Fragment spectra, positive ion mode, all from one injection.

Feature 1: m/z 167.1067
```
    [79.0549,13%] C6H7+ (C4H8O2 lost)
    [81.0705,10%] C6H9+ (C4H6O2 lost)
    [84.9603,18%]
    [91.0548,4%] C7H7+ (C3H8O2 lost)
    [93.0704,16%] C7H9+ (C3H6O2 lost)
    [97.0653,3%]
    [102.9708,4%]
    [105.0703,9%] C8H9+ (C2H6O2 lost)
    [107.0859,100%] C8H11+ (C2H4O2 lost)
    [109.0652,25%] C7H9O+ (C3H6O lost)
    [121.1014,31%] C9H13+ (CH2O2 lost)
    [125.0963,3%]
    [127.0756,3%]
    [131.0857,7%] C10H11+ (2 H2O lost)
    [139.1118,3%]
    [149.0962,61%] C10H13O+ (H2O lost)
    [167.1067,37%] C10H15O2+ precursor
```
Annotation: Composition C10H15O2+; not identified further. Estimated probability 1.00. RT = 4.5 min

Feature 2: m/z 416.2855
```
    [86.0971,4%]
    [87.0447,8%] C4H7O2+
    [89.0603,100%] C4H9O2+
    [103.0759,6%] C5H11O2+
    [104.1075,13%]
    [131.0707,4%]
    [133.0861,66%] C6H13O3+
    [147.1018,6%] C7H15O3+
    [177.1124,15%] C8H17O4+
    [191.1281,4%]
    [283.1745,4%]
    [317.1378,4%]
    [335.1480,4%]
    [363.1439,4%]
    [381.1580,5%]
    [399.2585,8%] C18H39O9+ (NH3 lost)
```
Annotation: C18H42NO9+; most likely C18H38O9 as [M+NH4]+. No structure assigned. Likely class: Organooxygen compounds. Estimated probability 0.99. RT = 4.5 min

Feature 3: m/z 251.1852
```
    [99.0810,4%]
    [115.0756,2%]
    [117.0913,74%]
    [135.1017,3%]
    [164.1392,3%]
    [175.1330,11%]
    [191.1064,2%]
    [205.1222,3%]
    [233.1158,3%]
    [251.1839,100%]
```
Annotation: Unassigned. RT = 4.5 min

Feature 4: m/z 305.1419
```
    [113.0601,100%] C6H9O2+
    [135.0475,36%] C5H11O2S+
    [161.0629,4%] C7H13O2S+
    [305.1416,63%] C14H25O5S+ precursor
```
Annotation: Ion formula probably C14H25O5S+. Estimated probability 0.76. RT = 4.4 min

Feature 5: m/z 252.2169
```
    [93.0706,4%]
    [95.0499,4%]
    [99.0809,7%] C6H11O+
    [106.0656,8%]
    [107.0862,5%] C8H11+
    [115.0759,6%] C6H11O2+
    [116.0793,4%]
    [117.0914,100%] C6H13O2+
    [118.0947,70%]
    [131.1068,79%] C7H15O2+
    [133.1017,5%] C10H13+
    [175.1329,12%] C9H19O3+ (C3H11NO lost)
    [176.1364,15%]
    [189.0926,4%]
    [189.1488,6%] C10H21O3+ (C2H9NO lost)
    [206.1191,6%]
    [207.1592,65%] C10H23O4+ (C2H7N lost)
    [234.0777,5%]
    [234.1116,13%]
    [234.1502,7%]
    [234.1835,4%]
    [235.0979,4%]
```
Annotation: C12H30NO4+; most likely C12H26O4 as [M+NH4]+. No structure assigned. Likely class: Organooxygen compounds. Estimated probability 0.91. RT = 4.6 min

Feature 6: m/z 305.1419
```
    [75.0270,3%]
    [113.0601,100%] C6H9O2+
    [135.0476,42%] C5H11O2S+
    [161.0631,5%] C7H13O2S+
    [269.1933,3%]
    [287.1353,4%]
    [305.1416,65%] C14H25O5S+ precursor
```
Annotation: Ion formula probably C14H25O5S+. Estimated probability 0.76. RT = 4.5 min

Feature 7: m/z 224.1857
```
    [117.0913,13%] C6H13O2+
    [131.1068,100%] C7H15O2+ (C3H11NO2 lost)
    [189.1488,3%]
    [207.1591,32%] C10H23O4+ (NH3 lost)
```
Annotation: C10H26NO4+; most likely C10H22O4 as [M+NH4]+. No structure assigned. Likely class: Organooxygen compounds. Estimated probability 0.99. RT = 4.7 min.
Structure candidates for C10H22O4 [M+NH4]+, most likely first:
  0.08 COCC(C)OCC(C)OCC(C)O
  0.07 3-[3-(3-methoxypropoxy)propoxy]propan-1-ol, COCCCOCCCOCCCO
  0.07 1-[1-(2-methoxypropoxy)propan-2-yloxy]propan-2-ol, COC(C)COCC(C)OCC(C)O
  0.03 1-[2-(2-methoxypropoxy)propoxy]propan-2-ol, COC(C)COC(C)COCC(C)O
  0.75 not listed

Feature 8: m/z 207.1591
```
    [81.0706,4%] C6H9+
    [99.0810,5%] C6H11O+
    [115.0760,4%]
    [117.0913,25%] C6H13O2+ (C4H10O2 lost)
    [131.1068,100%] C7H15O2+ (C3H8O2 lost)
```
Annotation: Composition C10H23O4+; not identified further. Likely class: Organooxygen compounds. Estimated probability 1.00. RT = 4.6 min

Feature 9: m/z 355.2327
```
    [79.0549,5%] C6H7+
    [81.0705,28%] C6H9+
    [83.0861,5%] C6H11+
    [87.0446,17%] C4H7O2+
    [89.0603,100%] C4H9O2+
    [99.0446,5%] C5H7O2+
    [99.0809,51%] C6H11O+
    [107.0860,4%] C8H11+
    [133.0860,58%] C6H13O3+
    [143.1067,27%] C8H15O2+
    [151.0964,7%] C6H15O4+
    [177.1122,11%] C8H17O4+
    [187.1331,5%] C10H19O3+
    [195.1231,12%] C8H19O5+
    [203.1071,5%]
    [245.1169,6%]
    [273.1130,7%]
    [291.1232,6%]
    [309.1336,4%]
    [319.1181,8%]
    [319.1555,4%]
    [337.1268,6%]
```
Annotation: Composition C16H35O8+; not identified further. Estimated probability 0.99. RT = 4.4 min

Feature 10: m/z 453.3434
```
    [96.0812,13%] C6H10N+
    [113.1077,9%] C6H13N2+
    [114.0917,37%] C6H12NO+
    [208.1805,3%]
    [209.1648,40%] C12H21N2O+
    [226.1914,12%] C12H24N3O+
    [227.1751,5%] C12H23N2O2+
    [228.1594,11%] C12H22NO3+
    [321.2665,3%]
    [322.2488,39%] C18H32N3O2+
    [339.2761,4%] C18H35N4O2+
    [340.2591,5%] C18H34N3O3+
    [435.3330,77%] C24H43N4O3+ (H2O lost)
    [453.3436,100%] C24H45N4O4+ precursor
```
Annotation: Composition C24H45N4O4+; not identified further. Likely class: Lactams. Estimated probability 0.99. RT = 4.5 min

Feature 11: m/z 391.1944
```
    [83.0497,1%] C5H7O+
    [86.0970,1%]
    [93.0700,1%] C7H9+
    [95.0496,1%] C6H7O+
    [107.0858,1%] C8H11+
    [109.0649,1%] C7H9O+
    [149.0235,13%] C8H5O3+
    [161.0954,1%]
    [217.1050,1%] C8H18NaO5+
    [227.1066,1%]
    [241.1410,2%] C11H22NaO4+
    [285.1681,2%] C13H26NaO5+
    [311.1027,3%]
    [327.1232,1%]
    [327.1602,2%]
    [329.1072,1%]
    [333.1883,6%] C14H30NaO7+ (C2H2O2 lost)
    [338.1300,1%]
    [355.1183,1%]
    [373.1291,2%]
    [373.1725,2%]
    [391.1926,100%] C16H32NaO9+ precursor
```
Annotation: C16H32NaO9+; most likely C16H32O9 as [M+Na]+. No structure assigned. Another ion of the same compound would help confirm this. Estimated probability 0.90. RT = 4.4 min

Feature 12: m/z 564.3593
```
    [86.0970,3%]
    [87.0447,13%] C4H7O2+
    [89.0603,100%] C4H9O2+ from *CCOCCO
    [131.0706,4%] C6H11O3+
    [133.0861,60%] C6H13O3+ from *CCOCCOCCO
    [177.1123,15%] C8H17O4+ from *CCOCCOCCOCCO
    [547.3313,5%]
```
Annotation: [M+NH4]+ of dodecaethylene glycol (C24H50O13); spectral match. OCCOCCOCCOCCOCCOCCOCCOCCOCCOCCOCCOCCO. Belongs to Organic oxygen compounds / Organooxygen compounds. RT = 4.6 min

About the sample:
Source given for the study: environmental samples
Mass spectrometer: Q Exactive
Study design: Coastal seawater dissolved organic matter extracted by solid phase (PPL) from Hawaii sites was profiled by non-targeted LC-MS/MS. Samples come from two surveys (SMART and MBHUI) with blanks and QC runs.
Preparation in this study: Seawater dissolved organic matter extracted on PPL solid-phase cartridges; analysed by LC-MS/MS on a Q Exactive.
Extract: PPL solid phase extraction
Material: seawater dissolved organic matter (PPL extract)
Setting: coastal survey (SMART)
Title: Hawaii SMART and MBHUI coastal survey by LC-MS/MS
